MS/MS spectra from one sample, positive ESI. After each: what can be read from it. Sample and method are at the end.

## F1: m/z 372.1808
107.0842 [0.06]
135.1157 [0.14]
147.0462 [0.03]
153.1280 [0.26] C10H17O+
203.0341 [1.00] C11H7O4+ (loss of C10H19NO)
204.0385 [0.09]
215.0348 [0.08] C12H7O4+ (loss of C9H19NO)
337.1458 [0.06]
ID: C21H26NO5+; most likely C21H22O5 as [M+NH4]+. No structure assigned. (p = 0.99). Observed at 403 s.
Possible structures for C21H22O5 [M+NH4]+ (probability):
- Epoxybergamottin, CC(=CCOc1c2ccoc2cc2oc(=O)ccc12)CCC1OC1(C)C, p=17%
- other, p=83%

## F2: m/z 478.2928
97.1016 [0.04]
105.0448 [0.04]
109.1014 [0.04]
136.9194 [0.05]
140.0708 [0.04]
159.0486 [0.04]
175.1421 [0.05]
190.9294 [0.04]
207.0627 [0.05]
217.0215 [0.04]
245.2303 [0.04]
271.1690 [0.04]
276.9529 [0.04]
297.1316 [0.04]
337.2741 [1.00] C21H37O3+ (loss of C2H8NO4P)
338.2780 [0.18]
338.3951 [0.04]
395.1541 [0.05]
464.2068 [0.04]
475.8325 [0.05]
476.2161 [0.04]
478.2912 [0.22] C23H45NO7P+ precursor
ID: Fragments are those of a lysophosphatidylethanolamine. Mass fits LPE 18:2, C23H44NO7P, as [M+H]+. Observed at 408 s.

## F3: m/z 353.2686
81.0695 [0.07] C6H9+
93.0706 [0.06] C7H9+
95.0861 [0.11] C7H11+
109.1014 [0.11] C8H13+
121.0999 [0.07]
123.1166 [0.14] C9H15+
135.1190 [0.05]
137.1322 [0.15] C10H17+
145.1002 [0.06]
147.1165 [0.07] C11H15+
149.1323 [0.10] C11H17+
151.1114 [0.05] C10H15O+
161.1334 [0.07] C12H17+ (loss of C9H20O4)
163.1483 [0.07] C12H19+ (loss of C9H18O4)
173.1328 [0.07] C13H17+ (loss of C8H20O4)
243.2105 [0.20] C18H27+ (loss of C3H10O4)
261.2218 [1.00] C18H29O+ (loss of C3H8O3)
262.2266 [0.12]
279.2331 [0.05] C18H31O2+ (loss of C3H6O2)
335.2579 [0.17] C21H35O3+ (loss of H2O)
336.2631 [0.06]
353.2679 [0.99] C21H37O4+ precursor
ID: Composition C21H37O4+; not identified further. (p = 1.00). Observed at 413 s.

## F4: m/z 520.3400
86.0965 [0.05] C5H12N+
104.1057 [0.32]
122.9064 [0.02]
125.0005 [0.04] C2H6O4P+
166.0612 [0.02]
184.0747 [0.60]
185.0772 [0.03]
186.0774 [0.02]
187.0943 [0.02]
245.9904 [0.02]
257.1031 [0.02]
258.1133 [0.05] C15H16NO3+
268.1455 [0.04]
370.1781 [0.03]
390.8312 [0.02]
393.8784 [0.02]
477.8321 [0.03]
486.0488 [0.03]
493.5219 [0.02]
500.5058 [0.04]
502.3307 [0.07] C26H49NO6P+ (loss of H2O)
520.3380 [1.00] C26H51NO7P+ precursor
ID: [M+H]+ of LPC 18:2, C26H50NO7P (rule-based lipid annotation). Observed at 419 s.

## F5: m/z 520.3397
104.1075 [0.18] C5H14NO+
105.1273 [0.03]
125.0002 [0.03] C2H6O4P+
158.9843 [0.02]
184.0724 [0.57] C9H12O4+•
185.0763 [0.04]
285.0445 [0.02]
305.1144 [0.02]
337.2735 [0.08] C21H37O3+ (loss of C5H14NO4P)
467.9825 [0.02]
480.1638 [0.02]
489.7437 [0.02]
498.4860 [0.02]
507.4938 [0.03]
509.8155 [0.02]
520.3388 [1.00] C26H51NO7P+ precursor
ID: [M+H]+ of LPC 18:2, C26H50NO7P (rule-based lipid annotation). Observed at 419 s.

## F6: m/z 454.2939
115.0439 [0.04]
216.0645 [0.06]
282.2855 [0.09]
288.9256 [0.03]
313.2745 [0.95] C19H37O3+ (loss of C2H8NO4P)
314.2755 [0.23]
315.2817 [0.04]
349.1738 [0.03]
371.0245 [0.03]
393.2448 [0.07]
436.2809 [0.19]
437.2923 [0.04]
454.2954 [1.00] C21H45NO7P+ precursor
ID: Fragments are those of a lysophosphatidylethanolamine. Mass fits LPE 16:0, C21H44NO7P, as [M+H]+. Observed at 433 s.

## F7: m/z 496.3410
86.0981 [0.02]
104.1067 [0.21] C5H14NO+
124.9989 [0.06]
184.0728 [0.65] C5H15NO4P+
280.1186 [0.02]
473.0246 [0.02]
478.3274 [0.07]
479.3387 [0.02]
496.3407 [1.00] C24H51NO7P+ precursor
ID: lysophosphatidylcholine; LPC 16:0; C24H50NO7P; [M+H]+. The spectrum gives chain length, not branching or attachment site. Observed at 437 s.

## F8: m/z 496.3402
86.0956 [0.03] C5H12N+
104.1076 [0.13] C5H14NO+
125.0014 [0.05]
166.0632 [0.02]
184.0729 [0.46] C5H15NO4P+
185.0795 [0.03]
258.1142 [0.02]
313.2751 [0.03] C19H37O3+ (loss of C5H14NO4P)
478.3306 [0.04] C24H49NO6P+ (loss of H2O)
496.3411 [1.00] C24H51NO7P+ precursor
ID: [M+H]+ of LPC 16:0, C24H50NO7P (rule-based lipid annotation). Observed at 438 s.

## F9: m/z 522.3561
124.9993 [0.06] C2H6O4P+
153.1259 [0.03]
184.0731 [1.00] C5H15NO4P+
263.2402 [0.03]
339.2884 [0.03]
522.3565 [0.35] C26H53NO7P+ precursor
ID: Composition C26H53NO7P+; not identified further. (p = 1.00). Observed at 443 s.

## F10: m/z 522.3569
125.0006 [0.18] C2H6O4P+
166.0649 [0.03]
167.0735 [0.04]
175.0724 [0.03]
184.0726 [1.00] C5H15NO4P+
185.0783 [0.09]
207.1424 [0.06]
215.0204 [0.03]
224.9452 [0.03]
228.9056 [0.04]
264.2400 [0.03]
346.3460 [0.05] C24H44N+ (loss of C2H9O7P)
384.9568 [0.05]
434.2048 [0.04]
462.1823 [0.03]
496.9356 [0.03]
498.4886 [0.11]
516.4978 [0.04]
519.2634 [0.04]
520.3766 [0.05]
522.3574 [0.66] C26H53NO7P+ precursor
ID: Composition C26H53NO7P+; not identified further. (p = 0.91). Observed at 445 s.

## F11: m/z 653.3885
187.0967 [0.01] C9H15O4+
209.0802 [0.01] C11H13O4+
227.0878 [0.03]
241.2186 [0.05]
242.2187 [0.02]
245.1369 [0.01] C10H22NaO5+
267.1212 [0.03] C12H20NaO5+
268.1224 [0.01]
409.2547 [0.03]
410.2598 [0.01]
413.1811 [0.11] C20H29O9+
414.1854 [0.01]
449.2912 [0.02] C26H41O6+
453.2104 [0.01] C21H34NaO9+
653.3870 [1.00] C33H58NaO11+ precursor
ID: C33H58NaO11+; most likely C33H58O11 as [M+Na]+. No structure assigned. Class: Carboxylic acids and derivatives. (p = 0.91). Observed at 604 s.

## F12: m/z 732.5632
107.0875 [0.03]
262.2543 [0.09]
263.2548 [0.05]
272.2632 [0.10]
280.2632 [0.21] C18H34NO+
281.2617 [0.03]
298.2790 [0.05]
316.2882 [0.03]
534.5044 [0.06] C38H64N+ (loss of C2H14O10)
535.4983 [0.04]
552.5019 [0.26]
553.5009 [0.14]
554.4974 [0.03]
570.4306 [0.07]
570.5098 [1.00] C34H68NO5+ (loss of C6H10O5)
571.5112 [0.23]
572.5203 [0.04]
730.4961 [0.03]
732.5715 [0.07] C40H78NO10+ precursor
ID: C40H78NO10+; most likely C40H77NO10 as [M+H]+. No structure assigned. (p = 0.91). Observed at 672 s.

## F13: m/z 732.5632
245.2264 [0.04]
262.2518 [0.09]
263.2419 [0.05]
272.2593 [0.06] C16H34NO2+
280.2650 [0.17]
281.2671 [0.07]
298.2739 [0.14] C18H36NO2+
314.2669 [0.04]
316.2819 [0.03]
534.4875 [0.09] C34H64NO3+ (loss of C6H14O7)
552.4989 [0.40] C34H66NO4+ (loss of C6H12O6)
553.4983 [0.16] C38H65O2+ (loss of C2H13NO8)
554.5158 [0.04]
570.5095 [1.00] C34H68NO5+ (loss of C6H10O5)
571.5115 [0.30]
572.5129 [0.06]
732.5640 [0.06] C40H78NO10+ precursor
ID: C40H78NO10+; most likely C40H77NO10 as [M+H]+. No structure assigned. Class: Sphingolipids. (p = 0.97). Observed at 676 s.

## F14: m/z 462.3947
95.0854 [0.03]
137.0587 [0.03]
138.0902 [0.03]
139.0756 [0.07] C8H11O2+
154.0857 [0.13] C8H12NO2+
164.0701 [0.07] C9H10NO2+
180.1024 [0.06] C10H14NO2+
182.0808 [0.05] C9H12NO3+
192.0982 [0.04]
416.3898 [0.13] C28H50NO+ (loss of CH2O2)
417.3834 [0.07]
418.3799 [0.03]
426.3694 [0.03]
444.3035 [0.02]
444.3845 [0.77] C29H50NO2+ (loss of H2O)
445.3855 [0.24]
446.3928 [0.04]
462.3939 [1.00] C29H52NO3+ precursor
ID: Composition C29H52NO3+; not identified further. (p = 0.92). Observed at 687 s.

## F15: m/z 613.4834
81.0711 [0.03]
95.0851 [0.03] C7H11+
119.0860 [0.04] C9H11+
133.1009 [0.04] C10H13+
135.1168 [0.09] C10H15+
137.1327 [0.03] C10H17+
145.1017 [0.04] C11H13+
149.1326 [0.04] C11H17+
159.1181 [0.04]
161.1335 [0.03] C12H17+
163.1503 [0.04]
173.1335 [0.06] C13H17+
247.1999 [0.03]
259.2059 [0.07] C18H27O+
261.2234 [0.10]
333.2416 [0.05]
335.2585 [0.22] C21H35O3+
336.2628 [0.05]
337.2778 [0.08]
595.4731 [0.12] C39H63O4+ (loss of H2O)
596.4713 [0.04]
613.4824 [1.00] C39H65O5+ precursor
ID: C39H65O5+; most likely C39H64O5 as [M+H]+. No structure assigned. Class: Glycerolipids. (p = 0.94). Observed at 725 s.

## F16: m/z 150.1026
108.0565 [0.12] C5H6N3+ (loss of C3H6)
109.0580 [0.12]
133.0760 [0.13] C8H9N2+ (loss of NH3)
134.0803 [0.10]
150.1023 [1.00] C8H12N3+ precursor
ID: C8H12N3+; most likely C8H11N3 as [M+H]+. No structure assigned. (p = 0.91). Observed at 784 s.
Possible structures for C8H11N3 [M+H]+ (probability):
- 1-propan-2-yl-2H-pyrrolo[2,3-c]pyrazole, CC(C)n1[nH]cc2ccnc1-2, p=7%
- 3-imino-4,5,6,7-tetrahydroisoindol-1-amine, N=C1N=C(N)C2=C1CCCC2, p=5%
- other, p=88%

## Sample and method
Organism or sample type: Citrus sinensis
Instrument: maXis 4G
Study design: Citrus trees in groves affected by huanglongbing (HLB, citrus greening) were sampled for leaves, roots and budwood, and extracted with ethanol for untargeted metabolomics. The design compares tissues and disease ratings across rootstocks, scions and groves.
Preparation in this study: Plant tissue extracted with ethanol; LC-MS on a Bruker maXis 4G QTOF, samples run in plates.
Material: Leaf
Genotype: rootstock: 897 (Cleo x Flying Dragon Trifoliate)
Strain: Ruby Red
Health: Sick
Hlb disease rating: 4
Data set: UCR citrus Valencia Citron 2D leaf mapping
